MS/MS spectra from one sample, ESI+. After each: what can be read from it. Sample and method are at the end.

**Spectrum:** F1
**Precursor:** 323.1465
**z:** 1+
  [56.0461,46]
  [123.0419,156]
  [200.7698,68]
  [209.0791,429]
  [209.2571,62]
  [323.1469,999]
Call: The ion is C15H24NaO6+. Confidence 0.96. RT 213 s.
Peak assignments: 123.0419: C5H8NaO2+ | 209.0791: C9H14NaO4+ | 323.1469: C15H24NaO6+ precursor

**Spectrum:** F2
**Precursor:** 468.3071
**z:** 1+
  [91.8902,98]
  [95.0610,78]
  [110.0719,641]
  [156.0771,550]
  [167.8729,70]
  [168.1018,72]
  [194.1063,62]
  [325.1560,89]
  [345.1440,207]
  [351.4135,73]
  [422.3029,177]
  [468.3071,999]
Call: C24H42N3O6+; most likely C24H41N3O6 as [M+H]+. No structure assigned. Likely class: Carboxylic acids and derivatives. Confidence 0.91. RT 224 s.
Peak assignments: 95.0610: C5H7N2+ | 110.0719: C5H8N3+ | 156.0771: C6H10N3O2+ | 168.1018: C9H14NO2+ | 422.3029: C23H40N3O4+ (loss of CH2O2) | 468.3071: C24H42N3O6+ precursor

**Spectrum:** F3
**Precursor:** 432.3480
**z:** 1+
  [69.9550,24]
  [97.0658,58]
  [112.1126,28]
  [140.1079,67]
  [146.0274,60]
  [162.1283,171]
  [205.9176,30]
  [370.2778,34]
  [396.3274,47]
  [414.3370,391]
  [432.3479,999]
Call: C27H46NO3+; most likely C27H45NO3 as [M+H]+. No structure assigned. Likely class: Steroids and steroid derivatives. Confidence 0.91. RT 256 s.
Peak assignments: 97.0658: C6H9O+ | 112.1126: C7H14N+ | 140.1079: C8H14NO+ | 162.1283: C11H16N+ | 396.3274: C27H42NO+ (loss of 2 H2O) | 414.3370: C27H44NO2+ (loss of H2O) | 432.3479: C27H46NO3+ precursor
Candidates for C27H45NO3 [M+H]+, with the chance of each: Peimine, CC1CCC2N(C1)CC1C3CC4C(CC(O)C5CC(O)CCC54C)C3CCC1C2(C)O, p=38% | CC1CCC2C(C)C3CC(O)C4C(CC5C4CC(O)C4CC(O)CCC45C)C3CN2C1, p=4% | CC1CCC(C(C)(O)C2C(O)CC3C4CCC5CC(O)CCC5(C)C4CCC32C)=NC1 (in silico), p=3% | something else, p=55%

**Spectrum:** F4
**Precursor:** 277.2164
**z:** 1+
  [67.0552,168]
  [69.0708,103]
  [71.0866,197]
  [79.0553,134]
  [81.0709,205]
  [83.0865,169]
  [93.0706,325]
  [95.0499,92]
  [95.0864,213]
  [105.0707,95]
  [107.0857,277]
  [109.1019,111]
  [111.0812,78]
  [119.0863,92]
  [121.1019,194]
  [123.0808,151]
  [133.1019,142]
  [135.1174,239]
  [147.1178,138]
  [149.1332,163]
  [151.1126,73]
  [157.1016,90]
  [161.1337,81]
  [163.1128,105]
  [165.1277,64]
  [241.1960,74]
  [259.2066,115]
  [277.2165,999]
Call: The ion is C18H29O2+. Confidence 1.00. RT 263 s.
Peak assignments: 67.0552: C5H7+ | 69.0708: C5H9+ | 71.0866: C5H11+ | 79.0553: C6H7+ | 81.0709: C6H9+ | 83.0865: C6H11+ | 93.0706: C7H9+ | 95.0499: C6H7O+ | 95.0864: C7H11+ | 105.0707: C8H9+ | 107.0857: C8H11+ | 109.1019: C8H13+ | 111.0812: C7H11O+ | 119.0863: C9H11+ | 121.1019: C9H13+ | 123.0808: C8H11O+ | 133.1019: C10H13+ | 135.1174: C10H15+ | 147.1178: C11H15+ | 149.1332: C11H17+ | 151.1126: C10H15O+ | 161.1337: C12H17+ | 163.1128: C11H15O+ | 165.1277: C11H17O+ | 241.1960: C18H25+ (loss of 2 H2O) | 259.2066: C18H27O+ (loss of H2O) | 277.2165: C18H29O2+ precursor

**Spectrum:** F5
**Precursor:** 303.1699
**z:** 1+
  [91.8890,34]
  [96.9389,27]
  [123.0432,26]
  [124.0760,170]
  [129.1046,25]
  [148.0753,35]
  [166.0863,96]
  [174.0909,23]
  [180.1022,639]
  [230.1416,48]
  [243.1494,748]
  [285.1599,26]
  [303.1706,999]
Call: C17H23N2O3+; most likely C17H22N2O3 as [M+H]+. No structure assigned. Confidence 0.90. RT 270 s.
Peak assignments: 124.0760: C7H10NO+ | 148.0753: C9H10NO+ | 166.0863: C9H12NO2+ | 180.1022: C10H14NO2+ | 243.1494: C15H19N2O+ (loss of C2H4O2) | 303.1706: C17H23N2O3+ precursor
Candidates for C17H22N2O3 [M+H]+, with the chance of each: CCC1=C(C)C(=O)NC1=Cc1[nH]c(C)c(CCC(=O)O)c1C, p=17% | CCC1=C(C)C(=O)NC1=Cc1[nH]c(C)c(CC(=O)OC)c1C, p=4% | C=CC1=C(C)C(Cc2[nH]cc(CCC(=O)OC)c2C)NC1=O, p=4% | something else, p=75%

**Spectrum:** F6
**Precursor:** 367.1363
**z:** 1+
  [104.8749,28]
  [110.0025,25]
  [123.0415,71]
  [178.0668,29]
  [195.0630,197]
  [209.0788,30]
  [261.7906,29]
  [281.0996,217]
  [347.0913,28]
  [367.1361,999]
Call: The ion is C16H24NaO8+. Confidence 0.99. RT 274 s.
Peak assignments: 123.0415: C5H8NaO2+ | 195.0630: C8H12NaO4+ | 209.0788: C9H14NaO4+ | 281.0996: C12H18NaO6+ (loss of C4H6O2) | 367.1361: C16H24NaO8+ precursor

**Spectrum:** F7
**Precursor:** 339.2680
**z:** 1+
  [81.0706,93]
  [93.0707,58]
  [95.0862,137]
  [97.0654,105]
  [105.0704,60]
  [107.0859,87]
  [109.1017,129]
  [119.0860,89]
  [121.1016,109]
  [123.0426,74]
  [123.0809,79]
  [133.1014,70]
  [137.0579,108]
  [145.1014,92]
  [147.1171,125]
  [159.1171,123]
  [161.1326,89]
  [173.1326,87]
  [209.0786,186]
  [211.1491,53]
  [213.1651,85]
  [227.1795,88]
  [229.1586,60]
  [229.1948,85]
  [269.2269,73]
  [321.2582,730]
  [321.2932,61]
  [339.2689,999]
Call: Best ion formula, uncertain: C24H35O+. Confidence 0.56. RT 319 s.
Peak assignments: 81.0706: C6H9+ | 93.0707: C7H9+ | 95.0862: C7H11+ | 97.0654: C6H9O+ | 105.0704: C8H9+ | 107.0859: C8H11+ | 109.1017: C8H13+ | 119.0860: C9H11+ | 121.1016: C9H13+ | 123.0809: C8H11O+ | 133.1014: C10H13+ | 145.1014: C11H13+ | 147.1171: C11H15+ | 159.1171: C12H15+ | 161.1326: C12H17+ | 173.1326: C13H17+ | 211.1491: C16H19+ | 213.1651: C16H21+ | 227.1795: C17H23+ | 229.1586: C16H21O+ | 229.1948: C17H25+ | 269.2269: C20H29+ (loss of C4H6O) | 321.2582: C24H33+ (loss of H2O) | 339.2689: C24H35O+ precursor
Candidates for C24H34O [M+H]+, with the chance of each: CC12CCC3C(CCC4CC(=C5C=CC=C5)CCC43C)C1CCC2O, p=37% | something else, p=63%

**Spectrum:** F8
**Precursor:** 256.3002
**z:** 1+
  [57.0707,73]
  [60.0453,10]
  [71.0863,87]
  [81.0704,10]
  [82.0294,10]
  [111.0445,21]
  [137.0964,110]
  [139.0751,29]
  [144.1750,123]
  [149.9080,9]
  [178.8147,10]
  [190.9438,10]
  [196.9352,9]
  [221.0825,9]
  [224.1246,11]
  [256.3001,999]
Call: The ion is C17H38N+. Likely class: Organonitrogen compounds. Confidence 0.99. RT 321 s.
Peak assignments: 57.0707: C4H9+ | 71.0863: C5H11+ | 144.1750: C9H22N+ | 256.3001: C17H38N+ precursor

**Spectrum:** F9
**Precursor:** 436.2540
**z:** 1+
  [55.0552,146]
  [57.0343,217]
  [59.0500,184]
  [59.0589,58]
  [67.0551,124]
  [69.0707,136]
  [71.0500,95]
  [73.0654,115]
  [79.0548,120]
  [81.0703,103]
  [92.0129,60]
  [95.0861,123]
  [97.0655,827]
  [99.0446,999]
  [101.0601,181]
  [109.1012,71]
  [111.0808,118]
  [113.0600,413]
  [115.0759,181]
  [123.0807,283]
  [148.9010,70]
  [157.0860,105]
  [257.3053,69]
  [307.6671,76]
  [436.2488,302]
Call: C20H38NO9+; most likely C20H34O9 as [M+NH4]+. No structure assigned. Confidence 0.91. RT 322 s.
Peak assignments: 55.0552: C4H7+ | 57.0343: C3H5O+ | 59.0500: C3H7O+ | 67.0551: C5H7+ | 69.0707: C5H9+ | 71.0500: C4H7O+ | 73.0654: C4H9O+ | 79.0548: C6H7+ | 81.0703: C6H9+ | 95.0861: C7H11+ | 97.0655: C6H9O+ | 99.0446: C5H7O2+ | 101.0601: C5H9O2+ | 109.1012: C8H13+ | 111.0808: C7H11O+ | 113.0600: C6H9O2+ | 115.0759: C6H11O2+ | 123.0807: C8H11O+ | 157.0860: C8H13O3+

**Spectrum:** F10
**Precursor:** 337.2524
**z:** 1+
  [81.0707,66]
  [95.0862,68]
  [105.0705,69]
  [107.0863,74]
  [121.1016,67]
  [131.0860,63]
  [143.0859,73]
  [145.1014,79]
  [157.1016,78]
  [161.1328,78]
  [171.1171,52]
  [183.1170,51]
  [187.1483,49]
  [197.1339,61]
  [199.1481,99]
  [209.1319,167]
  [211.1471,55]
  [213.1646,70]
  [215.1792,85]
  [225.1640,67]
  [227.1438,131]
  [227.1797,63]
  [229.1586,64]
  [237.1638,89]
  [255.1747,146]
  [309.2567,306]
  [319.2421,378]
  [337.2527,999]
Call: The ion is C24H33O+. Confidence 0.90. RT 322 s.
Peak assignments: 81.0707: C6H9+ | 95.0862: C7H11+ | 105.0705: C8H9+ | 107.0863: C8H11+ | 121.1016: C9H13+ | 131.0860: C10H11+ | 143.0859: C11H11+ | 145.1014: C11H13+ | 157.1016: C12H13+ | 161.1328: C12H17+ | 171.1171: C13H15+ | 183.1170: C14H15+ | 187.1483: C14H19+ | 197.1339: C15H17+ | 199.1481: C15H19+ | 213.1646: C16H21+ | 215.1792: C16H23+ | 225.1640: C17H21+ | 227.1438: C16H19O+ | 227.1797: C17H23+ | 229.1586: C16H21O+ | 237.1638: C18H21+ | 255.1747: C18H23O+ (loss of C6H10) | 319.2421: C24H31+ (loss of H2O) | 337.2527: C24H33O+ precursor

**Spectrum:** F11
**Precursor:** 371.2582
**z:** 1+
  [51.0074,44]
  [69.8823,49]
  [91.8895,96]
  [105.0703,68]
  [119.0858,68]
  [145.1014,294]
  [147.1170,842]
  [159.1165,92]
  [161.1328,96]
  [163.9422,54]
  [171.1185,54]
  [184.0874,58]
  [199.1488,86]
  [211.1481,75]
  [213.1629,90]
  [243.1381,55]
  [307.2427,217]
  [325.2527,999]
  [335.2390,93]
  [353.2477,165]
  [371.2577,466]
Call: The ion is C24H35O3+. Confidence 1.00. RT 328 s.
Peak assignments: 51.0074: H3O3+ | 105.0703: C8H9+ | 119.0858: C9H11+ | 145.1014: C11H13+ | 147.1170: C11H15+ | 159.1165: C12H15+ | 161.1328: C12H17+ | 199.1488: C15H19+ | 211.1481: C16H19+ | 243.1381: C16H19O2+ | 307.2427: C23H31+ (loss of CH2O2 + H2O) | 325.2527: C23H33O+ (loss of CH2O2) | 353.2477: C24H33O2+ (loss of H2O) | 371.2577: C24H35O3+ precursor

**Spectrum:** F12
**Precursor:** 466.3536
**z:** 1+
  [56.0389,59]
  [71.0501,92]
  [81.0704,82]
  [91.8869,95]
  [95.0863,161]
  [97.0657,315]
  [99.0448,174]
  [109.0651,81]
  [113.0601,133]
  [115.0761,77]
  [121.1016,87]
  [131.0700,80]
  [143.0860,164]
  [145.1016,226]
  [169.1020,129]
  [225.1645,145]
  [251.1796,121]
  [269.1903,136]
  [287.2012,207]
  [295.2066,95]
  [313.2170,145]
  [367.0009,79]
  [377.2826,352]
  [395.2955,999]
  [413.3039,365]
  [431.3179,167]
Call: C27H48NO5+; most likely C27H44O5 as [M+NH4]+. No structure assigned. Likely class: Steroids and steroid derivatives. Confidence 0.93. RT 328 s.
Peak assignments: 71.0501: C4H7O+ | 81.0704: C6H9+ | 95.0863: C7H11+ | 97.0657: C6H9O+ | 99.0448: C5H7O2+ | 109.0651: C7H9O+ | 113.0601: C6H9O2+ | 115.0761: C6H11O2+ | 121.1016: C9H13+ | 131.0700: C6H11O3+ | 143.0860: C11H11+ | 145.1016: C11H13+ | 169.1020: C13H13+ | 225.1645: C17H21+ | 251.1796: C19H23+ | 395.2955: C27H39O2+ (loss of H9NO3) | 431.3179: C27H43O4+ (loss of H2O + NH3)
Candidates for C27H44O5 [M+NH4]+, with the chance of each: 3alpha,12alpha-Dihydroxy-7-oxo-5beta-cholestan-26-oic acid, CC(CCCC(C)C1CCC2C3C(=O)CC4CC(O)CCC4(C)C3CC(O)C12C)C(=O)O, p=8% | CC(C)CC1(O)CC(C)C2C1C(=O)C1C3C(O)C(O)C4CC(O)CCC4(C)C3CCC12C, p=4% | C=CCC1C(O)C2C(CC(O)C3(C)C(C(C)CCC(=O)O)CCC23)C2(C)CCC(O)CC12, p=3% | something else, p=85%

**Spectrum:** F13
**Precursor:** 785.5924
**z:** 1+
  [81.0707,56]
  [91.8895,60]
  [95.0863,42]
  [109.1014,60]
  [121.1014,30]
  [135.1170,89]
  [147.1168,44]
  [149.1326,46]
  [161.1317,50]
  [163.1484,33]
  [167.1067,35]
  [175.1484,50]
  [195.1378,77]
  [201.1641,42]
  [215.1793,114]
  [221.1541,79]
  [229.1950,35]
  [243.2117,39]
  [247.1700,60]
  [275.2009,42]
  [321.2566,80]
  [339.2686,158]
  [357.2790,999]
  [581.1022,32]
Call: The ion is C48H81O8+. Confidence 1.00. RT 343 s.
Peak assignments: 81.0707: C6H9+ | 95.0863: C7H11+ | 109.1014: C8H13+ | 135.1170: C10H15+ | 147.1168: C11H15+ | 149.1326: C11H17+ | 175.1484: C13H19+ | 195.1378: C12H19O2+ | 201.1641: C15H21+ | 215.1793: C16H23+ | 221.1541: C14H21O2+ | 247.1700: C16H23O2+ | 275.2009: C18H27O2+ | 339.2686: C24H35O+ | 357.2790: C24H37O2+
Candidates for C24H40O4 [2M+H]+, with the chance of each: Deoxycholic acid, CC(CCC(=O)O)C1CCC2C3CCC4CC(O)CCC4(C)C3CC(O)C12C, p=30% | ChenoDeoxyCholic acid, CC(CCC(=O)O)C1CCC2C3C(O)CC4CC(O)CCC4(C)C3CCC12C, p=14% | Hyodeoxycholic acid, CC(CCC(=O)O)C1CCC2C3CC(O)C4CC(O)CCC4(C)C3CCC12C, p=7% | 1beta,3alpha-Dihydroxy-5beta-cholan-24-oic Acid, CC(CCC(=O)O)C1CCC2C3CCC4CC(O)CC(O)C4(C)C3CCC12C, p=4% | CC(CCC(=O)O)C1CCC2C3CCC4CC(O)CCC4(C)C3C(O)CC12C, p=4% | something else, p=41%

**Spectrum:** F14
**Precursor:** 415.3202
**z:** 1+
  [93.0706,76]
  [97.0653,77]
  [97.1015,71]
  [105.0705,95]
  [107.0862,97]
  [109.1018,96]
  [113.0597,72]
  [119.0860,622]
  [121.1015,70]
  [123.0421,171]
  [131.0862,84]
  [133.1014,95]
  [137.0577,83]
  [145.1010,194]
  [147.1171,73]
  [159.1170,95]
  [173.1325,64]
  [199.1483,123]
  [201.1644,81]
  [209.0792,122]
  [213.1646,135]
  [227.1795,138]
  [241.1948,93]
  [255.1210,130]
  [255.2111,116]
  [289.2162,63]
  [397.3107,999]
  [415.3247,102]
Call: The ion is C27H43O3+. Likely class: Steroids and steroid derivatives. Confidence 1.00. RT 348 s.
Peak assignments: 93.0706: C7H9+ | 97.0653: C6H9O+ | 97.1015: C7H13+ | 105.0705: C8H9+ | 107.0862: C8H11+ | 109.1018: C8H13+ | 113.0597: C6H9O2+ | 119.0860: C9H11+ | 121.1015: C9H13+ | 131.0862: C10H11+ | 133.1014: C10H13+ | 145.1010: C11H13+ | 147.1171: C11H15+ | 159.1170: C12H15+ | 173.1325: C13H17+ | 199.1483: C15H19+ | 201.1644: C15H21+ | 213.1646: C16H21+ | 227.1795: C17H23+ | 241.1948: C18H25+ | 255.2111: C19H27+ | 289.2162: C19H29O2+ | 397.3107: C27H41O2+ (loss of H2O) | 415.3247: C27H43O3+ precursor

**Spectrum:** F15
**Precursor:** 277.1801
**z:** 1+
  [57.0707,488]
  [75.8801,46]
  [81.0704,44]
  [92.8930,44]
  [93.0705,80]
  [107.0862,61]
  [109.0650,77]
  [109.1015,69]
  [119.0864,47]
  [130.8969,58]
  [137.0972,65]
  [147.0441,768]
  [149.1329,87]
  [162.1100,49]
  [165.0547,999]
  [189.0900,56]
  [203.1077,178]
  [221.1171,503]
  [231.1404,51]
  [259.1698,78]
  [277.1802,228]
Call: The ion is C17H25O3+. Likely class: Cinnamic acids and derivatives. Confidence 1.00. RT 358 s.
Peak assignments: 57.0707: C4H9+ | 81.0704: C6H9+ | 93.0705: C7H9+ | 107.0862: C8H11+ | 109.0650: C7H9O+ | 109.1015: C8H13+ | 119.0864: C9H11+ | 137.0972: C9H13O+ | 147.0441: C9H7O2+ | 149.1329: C11H17+ | 165.0547: C9H9O3+ | 203.1077: C13H15O2+ (loss of C4H10O) | 221.1171: C13H17O3+ (loss of C4H8) | 259.1698: C17H23O2+ (loss of H2O) | 277.1802: C17H25O3+ precursor

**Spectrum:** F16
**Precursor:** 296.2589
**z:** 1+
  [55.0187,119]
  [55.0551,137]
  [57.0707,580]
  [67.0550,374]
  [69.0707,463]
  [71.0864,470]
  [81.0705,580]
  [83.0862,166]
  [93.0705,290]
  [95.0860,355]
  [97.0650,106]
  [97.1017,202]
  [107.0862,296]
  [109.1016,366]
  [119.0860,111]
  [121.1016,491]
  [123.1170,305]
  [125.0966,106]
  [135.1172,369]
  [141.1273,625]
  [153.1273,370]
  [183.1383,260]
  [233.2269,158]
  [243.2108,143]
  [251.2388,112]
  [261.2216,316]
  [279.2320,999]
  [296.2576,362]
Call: The ion is C18H34NO2+. Confidence 1.00. RT 375 s.
Peak assignments: 55.0187: C3H3O+ | 55.0551: C4H7+ | 57.0707: C4H9+ | 67.0550: C5H7+ | 69.0707: C5H9+ | 71.0864: C5H11+ | 81.0705: C6H9+ | 83.0862: C6H11+ | 93.0705: C7H9+ | 95.0860: C7H11+ | 97.0650: C6H9O+ | 97.1017: C7H13+ | 107.0862: C8H11+ | 109.1016: C8H13+ | 119.0860: C9H11+ | 121.1016: C9H13+ | 123.1170: C9H15+ | 125.0966: C8H13O+ | 135.1172: C10H15+ | 141.1273: C9H17O+ | 153.1273: C10H17O+ | 183.1383: C11H19O2+ | 233.2269: C17H29+ (loss of CH5NO2) | 243.2108: C18H27+ (loss of 2 H2O + NH3) | 261.2216: C18H29O+ (loss of H2O + NH3) | 279.2320: C18H31O2+ (loss of NH3) | 296.2576: C18H34NO2+ precursor

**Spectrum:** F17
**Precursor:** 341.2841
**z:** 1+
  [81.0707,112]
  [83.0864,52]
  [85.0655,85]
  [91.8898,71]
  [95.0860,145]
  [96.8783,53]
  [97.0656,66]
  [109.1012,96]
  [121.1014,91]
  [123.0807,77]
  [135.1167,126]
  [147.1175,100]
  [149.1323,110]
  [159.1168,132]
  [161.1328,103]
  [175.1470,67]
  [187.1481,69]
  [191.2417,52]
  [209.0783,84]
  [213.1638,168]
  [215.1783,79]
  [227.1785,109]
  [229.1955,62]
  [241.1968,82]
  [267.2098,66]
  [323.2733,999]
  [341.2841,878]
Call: The ion is C24H37O+. Likely class: Steroids and steroid derivatives. Confidence 1.00. RT 400 s.
Peak assignments: 81.0707: C6H9+ | 83.0864: C6H11+ | 85.0655: C5H9O+ | 95.0860: C7H11+ | 97.0656: C6H9O+ | 109.1012: C8H13+ | 121.1014: C9H13+ | 123.0807: C8H11O+ | 135.1167: C10H15+ | 147.1175: C11H15+ | 149.1323: C11H17+ | 159.1168: C12H15+ | 161.1328: C12H17+ | 187.1481: C14H19+ | 213.1638: C16H21+ | 229.1955: C17H25+ | 323.2733: C24H35+ (loss of H2O) | 341.2841: C24H37O+ precursor

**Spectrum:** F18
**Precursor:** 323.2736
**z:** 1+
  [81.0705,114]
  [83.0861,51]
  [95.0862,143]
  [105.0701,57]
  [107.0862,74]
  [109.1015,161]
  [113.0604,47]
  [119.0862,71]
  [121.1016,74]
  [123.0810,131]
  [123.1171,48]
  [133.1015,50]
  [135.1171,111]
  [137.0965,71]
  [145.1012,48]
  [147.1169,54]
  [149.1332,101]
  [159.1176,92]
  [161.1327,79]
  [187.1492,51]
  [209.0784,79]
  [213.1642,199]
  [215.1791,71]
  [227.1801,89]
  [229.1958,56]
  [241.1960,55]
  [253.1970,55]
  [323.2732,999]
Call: The ion is C24H35+. Confidence 0.94. RT 402 s.
Peak assignments: 81.0705: C6H9+ | 83.0861: C6H11+ | 95.0862: C7H11+ | 105.0701: C8H9+ | 107.0862: C8H11+ | 109.1015: C8H13+ | 119.0862: C9H11+ | 121.1016: C9H13+ | 123.1171: C9H15+ | 133.1015: C10H13+ | 135.1171: C10H15+ | 145.1012: C11H13+ | 147.1169: C11H15+ | 149.1332: C11H17+ | 159.1176: C12H15+ | 161.1327: C12H17+ | 187.1492: C14H19+ | 213.1642: C16H21+ | 215.1791: C16H23+ | 227.1801: C17H23+ (loss of C7H12) | 229.1958: C17H25+ (loss of C7H10) | 241.1960: C18H25+ (loss of C6H10) | 323.2732: C24H35+ precursor

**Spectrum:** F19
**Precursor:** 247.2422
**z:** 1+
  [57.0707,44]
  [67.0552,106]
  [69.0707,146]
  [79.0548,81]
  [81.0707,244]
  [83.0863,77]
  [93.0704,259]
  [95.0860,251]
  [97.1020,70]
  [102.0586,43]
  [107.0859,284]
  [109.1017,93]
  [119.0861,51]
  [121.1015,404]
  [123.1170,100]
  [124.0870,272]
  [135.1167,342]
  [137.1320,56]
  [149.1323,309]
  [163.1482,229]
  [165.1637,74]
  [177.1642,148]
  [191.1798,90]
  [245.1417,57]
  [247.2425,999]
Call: The ion is C18H31+. Confidence 1.00. RT 413 s.
Peak assignments: 57.0707: C4H9+ | 67.0552: C5H7+ | 69.0707: C5H9+ | 79.0548: C6H7+ | 81.0707: C6H9+ | 83.0863: C6H11+ | 93.0704: C7H9+ | 95.0860: C7H11+ | 97.1020: C7H13+ | 107.0859: C8H11+ | 109.1017: C8H13+ | 119.0861: C9H11+ | 121.1015: C9H13+ | 123.1170: C9H15+ | 135.1167: C10H15+ | 137.1320: C10H17+ | 149.1323: C11H17+ (loss of C7H14) | 163.1482: C12H19+ (loss of C6H12) | 165.1637: C12H21+ (loss of C6H10) | 177.1642: C13H21+ (loss of C5H10) | 191.1798: C14H23+ (loss of C4H8) | 247.2425: C18H31+ precursor

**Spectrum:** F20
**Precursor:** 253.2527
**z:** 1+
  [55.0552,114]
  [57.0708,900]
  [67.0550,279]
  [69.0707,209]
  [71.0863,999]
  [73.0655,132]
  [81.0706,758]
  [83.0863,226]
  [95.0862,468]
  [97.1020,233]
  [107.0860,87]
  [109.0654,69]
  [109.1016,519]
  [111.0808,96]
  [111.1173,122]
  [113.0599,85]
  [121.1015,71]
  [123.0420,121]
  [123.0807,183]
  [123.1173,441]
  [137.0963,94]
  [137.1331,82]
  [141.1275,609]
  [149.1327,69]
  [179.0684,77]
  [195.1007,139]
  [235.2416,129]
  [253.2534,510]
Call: The ion is C17H33O+. Confidence 1.00. RT 424 s.
Peak assignments: 55.0552: C4H7+ | 57.0708: C4H9+ | 67.0550: C5H7+ | 69.0707: C5H9+ | 71.0863: C5H11+ | 73.0655: C4H9O+ | 81.0706: C6H9+ | 83.0863: C6H11+ | 95.0862: C7H11+ | 97.1020: C7H13+ | 107.0860: C8H11+ | 109.1016: C8H13+ | 111.0808: C7H11O+ | 111.1173: C8H15+ | 121.1015: C9H13+ | 123.1173: C9H15+ | 137.1331: C10H17+ | 141.1275: C9H17O+ | 235.2416: C17H31+ (loss of H2O) | 253.2534: C17H33O+ precursor

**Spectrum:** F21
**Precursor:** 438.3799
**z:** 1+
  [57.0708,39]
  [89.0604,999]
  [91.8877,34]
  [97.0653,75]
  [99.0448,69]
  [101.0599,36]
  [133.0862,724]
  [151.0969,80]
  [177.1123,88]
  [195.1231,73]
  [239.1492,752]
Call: C23H52NO6+; most likely C23H48O6 as [M+NH4]+. No structure assigned. Confidence 0.95. RT 440 s.
Peak assignments: 97.0653: C6H9O+ | 99.0448: C5H7O2+ | 151.0969: C6H15O4+ | 195.1231: C8H19O5+ | 239.1492: C10H23O6+
Candidates for C23H48O6 [M+NH4]+, with the chance of each: 2-[2-[2-[2-(2-tridecoxyethoxy)ethoxy]ethoxy]ethoxy]ethanol, CCCCCCCCCCCCCOCCOCCOCCOCCOCCO, p=22% | CCCCCCCCCCCC(C)OCCOCCOCCOCCOCCO (in silico), p=5% | something else, p=73%

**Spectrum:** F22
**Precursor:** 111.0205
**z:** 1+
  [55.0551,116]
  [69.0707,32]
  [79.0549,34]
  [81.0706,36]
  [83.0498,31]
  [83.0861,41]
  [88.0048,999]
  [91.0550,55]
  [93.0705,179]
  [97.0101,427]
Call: Unassigned. RT 511 s.

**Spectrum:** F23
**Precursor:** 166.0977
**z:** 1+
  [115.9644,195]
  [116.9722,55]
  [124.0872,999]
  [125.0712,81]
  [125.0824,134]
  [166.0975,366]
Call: C8H12N3O+; most likely C8H11N3O as [M+H]+. No structure assigned. Likely class: Organonitrogen compounds. Confidence 0.95. RT 708 s.
Peak assignments: 124.0872: C6H10N3+ (loss of C2H2O) | 125.0712: C6H9N2O+ (loss of C2H3N) | 166.0975: C8H12N3O+ precursor
Candidates for C8H11N3O [M+H]+, with the chance of each: N-(4,6-dimethylpyrimidin-2-yl)acetamide, CC(=O)Nc1nc(C)cc(C)n1, p=5% | N-(2,5-dimethylpyrimidin-4-yl)acetamide, CC(=O)Nc1nc(C)ncc1C (in silico), p=5% | something else, p=90%

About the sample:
Organism listed for the study: Homo sapiens
Mass spectrometer: Q Exactive
Preparation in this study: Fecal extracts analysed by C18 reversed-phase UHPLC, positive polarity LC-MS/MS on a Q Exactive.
Sample: method: C18 RP-UHPLC, positive LC-MS/MS, Q Exactive
Data set: SEED - Hyperbaric Follow-Up Nov 2020
